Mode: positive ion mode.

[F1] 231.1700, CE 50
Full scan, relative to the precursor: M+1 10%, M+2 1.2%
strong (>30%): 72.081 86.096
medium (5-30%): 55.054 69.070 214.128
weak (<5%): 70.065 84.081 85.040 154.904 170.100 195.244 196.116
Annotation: C11H22N2O3, [M+H]+: ValylIsoleucine or an isomer (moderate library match). CCC(C)C(NC(=O)C(N)C(C)C)C(=O)O. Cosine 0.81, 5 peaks. It comes off at 8.5 min.
Fragment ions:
- 86.096 = C5H12N+ loss of C6H11NO3
- 84.081 = C5H10N+ loss of C6H13NO3
- 72.081 = C4H10N+ loss of C7H13NO3
- 70.065 = C4H8N+ loss of C7H15NO3
- 55.054 = C4H7+ loss of C7H16N2O3

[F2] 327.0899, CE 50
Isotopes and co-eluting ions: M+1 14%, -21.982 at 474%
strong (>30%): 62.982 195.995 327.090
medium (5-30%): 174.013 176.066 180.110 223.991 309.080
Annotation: No annotation. It comes off at 8.5 min.

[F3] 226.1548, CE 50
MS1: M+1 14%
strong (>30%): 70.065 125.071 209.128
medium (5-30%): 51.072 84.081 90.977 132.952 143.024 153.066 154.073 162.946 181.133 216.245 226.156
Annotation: Ion C11H20N3O2+, likely [M+H]+ of C11H19N3O2; structure open. Confidence 0.82. It comes off at 8.5 min.
Chance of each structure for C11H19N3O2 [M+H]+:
- 30% NCCCCC1NC(=O)C2CCCN2C1=O
- 70% not listed
Fragment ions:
- 226.156 = C11H20N3O2+ (precursor)
- 209.128 = C11H17N2O2+ loss of NH3
- 181.133 = C10H17N2O+ loss of CH3NO
- 154.073 = C7H10N2O2+•
- 153.066 = C7H9N2O2+ loss of C4H11N
- 125.071 = C6H9N2O+ loss of C5H11NO
- 84.081 = C5H10N+ loss of C6H10N2O2
- 70.065 = C4H8N+ loss of C7H12N2O2

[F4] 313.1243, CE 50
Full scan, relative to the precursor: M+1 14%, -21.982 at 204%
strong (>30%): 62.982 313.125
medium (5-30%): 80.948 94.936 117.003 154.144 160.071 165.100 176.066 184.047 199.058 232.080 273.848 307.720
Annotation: No confident match or formula. It comes off at 8.5 min.

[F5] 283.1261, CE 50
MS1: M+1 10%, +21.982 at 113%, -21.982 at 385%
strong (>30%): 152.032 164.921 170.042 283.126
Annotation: Ion C11H20N2NaO5+, likely [M+Na]+ of C11H20N2O5; structure open. Confidence 0.99. It comes off at 8.5 min.
Chance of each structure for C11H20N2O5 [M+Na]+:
- 8% Leu-Glu, CC(C)CC(N)C(=O)NC(CCC(=O)O)C(=O)O
- 4% Isoleucylglutamate, CCC(C)C(N)C(=O)NC(CCC(=O)O)C(=O)O
- 88% not listed
Fragment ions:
- 283.126 = C11H20N2NaO5+ (precursor)
- 170.042 = C5H9NNaO4+ loss of C6H11NO
- 152.032 = C5H7NNaO3+ loss of C6H13NO2

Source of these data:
Organism or sample type: Escherichia coli
Mass spectrometer: Thermo Orbitrap Exploris 240
Time: 4 h
Material: culture supernatant
Strain: clinical isolate
Treatment: untreated growth control
Project: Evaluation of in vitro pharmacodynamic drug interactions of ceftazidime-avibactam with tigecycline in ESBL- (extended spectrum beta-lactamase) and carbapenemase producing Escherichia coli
